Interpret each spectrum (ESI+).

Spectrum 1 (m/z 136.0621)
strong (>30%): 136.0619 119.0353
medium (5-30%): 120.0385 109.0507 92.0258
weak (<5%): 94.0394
Ion formula C5H6N5+; adduct and structure open. Estimated probability 1.00. RT 0.3 min.
Fragment ions: 109.0507 C4H5N4+ | 119.0353 C5H3N4+ | 136.0619 C5H6N5+ (precursor)

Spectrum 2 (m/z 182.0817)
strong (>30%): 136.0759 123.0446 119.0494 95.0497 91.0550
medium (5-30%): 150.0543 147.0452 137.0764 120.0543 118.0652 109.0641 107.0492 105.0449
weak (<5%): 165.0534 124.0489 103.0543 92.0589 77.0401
[M+H]+, C9H11NO3, c1cc(O)ccc1CC(N)C(=O)O, Tyrosine [level 2]. RT 0.4 min.
Fragment ions: 91.0550 C7H7+ benzyl/tropylium | 95.0497 C6H7O+ (*c1ccc(O)cc1) | 103.0543 C8H7+ | 107.0492 C7H7O+ hydroxybenzyl | 109.0641 C7H9O+ (*Cc1ccc(O)cc1) | 118.0652 C8H8N+ | 119.0494 C8H7O+ | 123.0446 C7H7O2+ | 136.0759 C8H10NO+ tyrosine immonium | 147.0452 C9H7O2+

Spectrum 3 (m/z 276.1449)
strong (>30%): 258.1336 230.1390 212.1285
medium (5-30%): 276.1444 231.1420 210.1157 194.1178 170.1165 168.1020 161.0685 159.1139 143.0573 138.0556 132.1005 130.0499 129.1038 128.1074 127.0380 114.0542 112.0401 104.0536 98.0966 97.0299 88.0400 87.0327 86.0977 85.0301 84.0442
Ion formula C12H22NO6+; adduct and structure open. Class: Carboxylic acids and derivatives. Estimated probability 1.00. RT 0.4 min.
Fragment ions: 84.0442 C4H6NO+ | 88.0400 C3H6NO2+ | 98.0966 C6H12N+ | 112.0401 C5H6NO2+ | 128.1074 C7H14NO+ | 130.0499 C5H8NO3+ | 138.0556 C7H8NO2+ | 168.1020 C9H14NO2+ | 194.1178 C11H16NO2+ | 212.1285 C11H18NO3+ | 230.1390 C11H20NO4+ | 258.1336 C12H20NO5+ | 276.1444 C12H22NO6+ (precursor)

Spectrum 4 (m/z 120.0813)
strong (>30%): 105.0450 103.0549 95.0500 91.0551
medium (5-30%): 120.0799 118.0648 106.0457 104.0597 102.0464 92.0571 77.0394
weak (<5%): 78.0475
Ion formula C8H10N+; adduct and structure open. Possibly formed in the source. Estimated probability 1.00. RT 0.5 min.
Fragment ions: 77.0394 C6H5+ | 91.0551 C7H7+ | 103.0549 C8H7+ | 120.0799 C8H10N+ (precursor)

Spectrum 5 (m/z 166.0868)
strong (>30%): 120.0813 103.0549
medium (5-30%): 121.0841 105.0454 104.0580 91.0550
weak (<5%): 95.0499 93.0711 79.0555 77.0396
Level 2: Phenylalanine | C9H11NO2 | [M+H]+ | C(c1ccccc1)C(N)C(=O)O. RT 0.5 min.
Fragment ions: 91.0550 C7H7+ benzyl/tropylium | 93.0711 C7H9+ (*Cc1ccccc1) | 95.0499 C6H7O+ | 103.0549 C8H7+ | 120.0813 C8H10N+ phenylalanine immonium

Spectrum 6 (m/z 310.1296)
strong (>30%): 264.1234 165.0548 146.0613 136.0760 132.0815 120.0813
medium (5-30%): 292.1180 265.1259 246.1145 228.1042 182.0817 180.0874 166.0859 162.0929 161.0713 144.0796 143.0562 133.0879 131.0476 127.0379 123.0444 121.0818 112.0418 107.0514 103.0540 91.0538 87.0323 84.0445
Ion formula C15H20NO6+; adduct and structure open. Estimated probability 0.99. RT 0.5 min.
Fragment ions: 84.0445 C4H6NO+ | 91.0538 C7H7+ | 103.0540 C8H7+ | 120.0813 C8H10N+ | 123.0444 C7H7O2+ | 132.0815 C9H10N+ | 136.0760 C8H10NO+ | 146.0613 C9H8NO+ | 165.0548 C9H9O3+ | 166.0859 C9H12NO2+ | 180.0874 C6H14NO5+ | 182.0817 C9H12NO3+ | 264.1234 C14H18NO4+ | 292.1180 C15H18NO5+

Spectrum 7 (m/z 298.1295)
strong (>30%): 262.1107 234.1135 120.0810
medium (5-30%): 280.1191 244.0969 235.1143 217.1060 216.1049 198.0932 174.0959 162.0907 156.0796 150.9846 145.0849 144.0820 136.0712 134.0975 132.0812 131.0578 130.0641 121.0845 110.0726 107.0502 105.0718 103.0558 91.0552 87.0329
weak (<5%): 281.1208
Ion C14H20NO6+, likely [M+H]+ of C14H19NO6; structure open. Class: Carboxylic acids and derivatives. Estimated probability 0.98. RT 0.6 min.
Possible structures for C14H19NO6 [M+H]+ (probability): O=C(O)C(Cc1ccccc1)NCC1(O)OCC(O)C1O: 0.28 | O=CC(NC(Cc1ccccc1)C(=O)O)C(O)C(O)CO (in silico): 0.05 | O=C(O)C(Cc1ccccc1)N=CC(O)C(O)C(O)CO (in silico): 0.03 | other: 0.64
Fragment ions: 91.0552 C7H7+ | 107.0502 C7H7O+ | 120.0810 C8H10N+ | 132.0812 C9H10N+ | 134.0975 C9H12N+ | 144.0820 C10H10N+ | 234.1135 C13H16NO3+ | 244.0969 C14H14NO3+ | 280.1191 C14H18NO5+

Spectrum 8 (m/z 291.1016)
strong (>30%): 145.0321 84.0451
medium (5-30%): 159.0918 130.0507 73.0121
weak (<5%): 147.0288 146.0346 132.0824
C11H18N2O5S, [M+H]+: Glutamyl-S-allylcysteine or an isomer (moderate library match). C=CCSCC(NC(=O)CCC(N)C(=O)O)C(=O)O. RT 0.7 min.
Fragment ions: 84.0451 C4H6NO+ | 130.0507 C5H8NO3+ | 145.0321 C6H9O2S+

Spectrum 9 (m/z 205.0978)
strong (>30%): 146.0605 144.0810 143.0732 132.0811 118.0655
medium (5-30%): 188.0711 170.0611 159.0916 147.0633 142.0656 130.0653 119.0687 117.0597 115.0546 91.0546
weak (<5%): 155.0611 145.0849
C11H12N2O2, seen as [M+H]+. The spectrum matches Tryptophan, NC(Cc1c[nH]c2ccccc12)C(=O)O (MSI level 2). RT 0.8 min.
Fragment ions: 91.0546 C7H7+ | 115.0546 C9H7+ | 118.0655 C8H8N+ (*c1c[nH]c2ccccc12) | 130.0653 C9H8N+ indolylmethyl (quinolinium) | 132.0811 C9H10N+ (*Cc1c[nH]c2ccccc12) | 142.0656 C10H8N+ | 143.0732 C10H9N+• | 144.0810 C10H10N+ | 146.0605 C9H8NO+ | 159.0916 C10H11N2+ tryptophan immonium | 170.0611 C11H8NO+ | 188.0711 C11H10NO2+

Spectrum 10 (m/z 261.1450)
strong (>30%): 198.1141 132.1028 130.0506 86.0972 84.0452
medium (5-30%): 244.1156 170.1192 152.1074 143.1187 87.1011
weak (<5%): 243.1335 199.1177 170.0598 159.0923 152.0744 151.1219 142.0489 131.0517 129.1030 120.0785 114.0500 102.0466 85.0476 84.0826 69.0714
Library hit: gamma-Glutamylleucine; C11H20N2O5; [M+H]+; CC(C)CC(NC(=O)CCC(N)C(=O)O)C(=O)O. No standard was run, so an isomer is possible. RT 0.9 min.
Fragment ions: 84.0452 C4H6NO+ | 86.0972 C5H12N+ | 130.0506 C5H8NO3+ | 132.1028 C6H14NO2+ | 152.1074 C9H14NO+ | 198.1141 C10H16NO3+

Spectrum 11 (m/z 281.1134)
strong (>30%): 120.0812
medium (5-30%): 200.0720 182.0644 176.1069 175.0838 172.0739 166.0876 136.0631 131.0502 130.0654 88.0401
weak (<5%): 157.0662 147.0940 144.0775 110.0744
C13H16N2O5, [M+H]+: Asp-Phe or an isomer (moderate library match). C(=O)(O)CC(N)C(=O)NC(Cc1ccccc1)C(=O)O. RT 1.0 min.
Fragment ions: 88.0401 C3H6NO2+ | 120.0812 C8H10N+ | 130.0654 C9H8N+ | 131.0502 C9H7O+ | 157.0662 C11H9O+ | 166.0876 C9H12NO2+ | 200.0720 C12H10NO2+

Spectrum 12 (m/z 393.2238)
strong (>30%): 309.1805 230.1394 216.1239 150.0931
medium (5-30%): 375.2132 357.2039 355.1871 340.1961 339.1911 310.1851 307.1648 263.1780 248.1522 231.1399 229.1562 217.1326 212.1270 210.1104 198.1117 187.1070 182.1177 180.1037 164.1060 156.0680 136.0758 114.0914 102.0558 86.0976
Ion C17H33N2O8+, likely [M+H]+ of C17H32N2O8; structure open. Class: Carboxylic acids and derivatives. Estimated probability 0.95. RT 1.2 min.
Fragment ions: 86.0976 C5H12N+ | 102.0558 C4H8NO2+ | 114.0914 C6H12NO+ | 136.0758 C8H10NO+ | 182.1177 C10H16NO2+ | 216.1239 C10H18NO4+ | 229.1562 C11H21N2O3+ | 230.1394 C11H20NO4+ | 307.1648 C16H23N2O4+ | 309.1805 C16H25N2O4+ | 339.1911 C17H27N2O5+ | 357.2039 C17H29N2O6+ | 375.2132 C17H31N2O7+

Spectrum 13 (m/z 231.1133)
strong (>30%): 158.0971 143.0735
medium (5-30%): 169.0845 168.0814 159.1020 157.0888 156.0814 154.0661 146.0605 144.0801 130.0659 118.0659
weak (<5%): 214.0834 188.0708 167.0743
[M+H]+ of Tetrahydroharman-3-carboxylic acid (C13H14N2O2); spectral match. CC1NC(C(=O)O)Cc2c1[nH]c1ccccc21. RT 1.8 min.
Fragment ions: 118.0659 C8H8N+ | 130.0659 C9H8N+ indolylmethyl (quinolinium) | 143.0735 C10H9N+• | 146.0605 C9H8NO+ | 154.0661 C11H8N+ | 156.0814 C11H10N+ | 157.0888 C11H11N+• | 158.0971 C11H12N+ | 168.0814 C12H10N+ | 188.0708 C11H10NO2+

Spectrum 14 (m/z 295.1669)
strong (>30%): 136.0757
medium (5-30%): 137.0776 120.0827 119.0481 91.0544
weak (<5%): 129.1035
[M+H]+ of C15H22N2O4: H-Tyr-Leu-OH, CC(C)CC(NC(=O)C(N)Cc1ccc(O)cc1)C(=O)O, or an isomer much like it. Estimated probability 0.95. RT 1.9 min.
Possible structures for C15H22N2O4 [M+H]+ (probability): H-Tyr-Leu-OH, CC(C)CC(NC(=O)C(N)Cc1ccc(O)cc1)C(=O)O: 0.41 | H-Tyr-Ile-OH, CCC(C)C(NC(=O)C(N)Cc1ccc(O)cc1)C(=O)O: 0.09 | other: 0.50
Fragment ions: 91.0544 C7H7+ | 136.0757 C8H10NO+

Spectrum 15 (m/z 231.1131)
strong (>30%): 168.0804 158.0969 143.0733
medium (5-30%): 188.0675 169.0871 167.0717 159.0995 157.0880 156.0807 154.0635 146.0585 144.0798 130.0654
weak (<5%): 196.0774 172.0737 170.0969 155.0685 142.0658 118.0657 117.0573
Tetrahydroharman-3-carboxylic acid, C13H14N2O2, [M+H]+, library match (level 2). SMILES CC1NC(C(=O)O)Cc2c1[nH]c1ccccc21. RT 2.7 min.
Fragment ions: 118.0657 C8H8N+ | 130.0654 C9H8N+ indolylmethyl (quinolinium) | 142.0658 C10H8N+ | 143.0733 C10H9N+• | 156.0807 C11H10N+ | 158.0969 C11H12N+ | 168.0804 C12H10N+ | 170.0969 C12H12N+

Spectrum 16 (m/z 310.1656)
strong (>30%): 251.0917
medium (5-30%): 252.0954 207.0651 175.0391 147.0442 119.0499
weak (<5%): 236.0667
[M]+, C16H24NO5, COc1cc(C=CC(=O)OCC[N+](C)(C)C)cc(OC)c1O, Sinapine [level 2]. RT 3.1 min.
Fragment ions: 119.0499 C8H7O+ | 147.0442 C9H7O2+ coumaroyl acylium | 207.0651 C11H11O4+ (*C(=O)C=Cc1cc(OC)c(O)c(OC)c1) | 251.0917 C13H15O5+ (*CCOC(=O)C=Cc1cc(OC)c(O)c(OC)c1)

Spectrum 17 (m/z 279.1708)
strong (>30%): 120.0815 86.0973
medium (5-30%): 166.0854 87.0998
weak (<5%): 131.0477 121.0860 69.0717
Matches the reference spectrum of H-Leu-Phe-OH. Formula C15H22N2O3, ion [M+H]+, structure CC(C)CC(N)C(=O)NC(Cc1ccccc1)C(=O)O. A positional isomer or stereoisomer could give the same spectrum. RT 3.3 min.
Fragment ions: 86.0973 C5H12N+ | 120.0815 C8H10N+

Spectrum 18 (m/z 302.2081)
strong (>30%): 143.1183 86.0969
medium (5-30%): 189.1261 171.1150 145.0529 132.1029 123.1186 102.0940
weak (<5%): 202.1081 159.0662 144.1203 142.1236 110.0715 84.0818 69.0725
Ion C14H28N3O4+, likely [M+H]+ of C14H27N3O4; structure open. Estimated probability 0.97. RT 3.5 min.
Possible structures for C14H27N3O4 [M+H]+ (probability): Gly-Ile-Ile, CCC(C)C(NC(=O)C(NC(=O)CN)C(C)CC)C(=O)O: 0.17 | Gly-Leu-Ile, CCC(C)C(NC(=O)C(CC(C)C)NC(=O)CN)C(=O)O: 0.05 | Gly-Ile-Leu, CCC(C)C(NC(=O)CN)C(=O)NC(CC(C)C)C(=O)O: 0.04 | other: 0.74
Fragment ions: 86.0969 C5H12N+ | 132.1029 C6H14NO2+ | 142.1236 C8H16NO+ | 143.1183 C7H15N2O+ | 159.0662 C7H11O4+

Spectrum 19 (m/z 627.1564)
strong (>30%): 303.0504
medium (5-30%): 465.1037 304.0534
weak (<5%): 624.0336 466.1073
Ion formula C27H31O17+; adduct and structure open. Class: Flavonoids. Estimated probability 0.99. RT 3.5 min.
Possible structures (probability): Delphinidin 3,5-diglucoside, OCC1OC(Oc2cc3c(OC4OC(CO)C(O)C(O)C4O)cc(O)cc3[o+]c2-c2cc(O)c(O)c(O)c2)C(O)C(O)C1O as [M]+: 0.18 | q-Gal-glu, O=c1c(OC2OC(CO)C(O)C(O)C2O)c(-c2ccc(O)c(O)c2)oc2cc(OC3OC(CO)C(O)C(O)C3O)cc(O)c12 as [M+H]+: 0.08 | other: 0.74
Fragment ions: 303.0504 C15H11O7+ | 465.1037 C21H21O12+

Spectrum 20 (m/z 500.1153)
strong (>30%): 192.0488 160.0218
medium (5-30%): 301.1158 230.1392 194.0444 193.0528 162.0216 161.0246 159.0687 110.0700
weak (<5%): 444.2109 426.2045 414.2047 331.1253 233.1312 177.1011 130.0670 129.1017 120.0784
No confident match or formula. RT 3.7 min.

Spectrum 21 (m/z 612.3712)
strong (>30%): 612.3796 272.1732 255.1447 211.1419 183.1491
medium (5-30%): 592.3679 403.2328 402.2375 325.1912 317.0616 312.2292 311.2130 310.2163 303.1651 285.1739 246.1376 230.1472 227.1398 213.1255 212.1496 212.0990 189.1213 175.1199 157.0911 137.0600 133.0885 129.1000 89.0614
No annotation. RT 3.9 min.

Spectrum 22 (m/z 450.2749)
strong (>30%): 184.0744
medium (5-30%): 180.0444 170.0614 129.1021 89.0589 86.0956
No confident match or formula. RT 4.3 min.

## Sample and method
Source given for the study: food metagenome
MS platform: maXis
Extract: ethanol-water (19:1)
Setting: solid material, frozen
Method: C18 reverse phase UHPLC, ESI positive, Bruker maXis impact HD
Material: Vegetables_pickled
Food category: food_source_plant
Dataset: GFOP - Food - Beverage - Data set 1
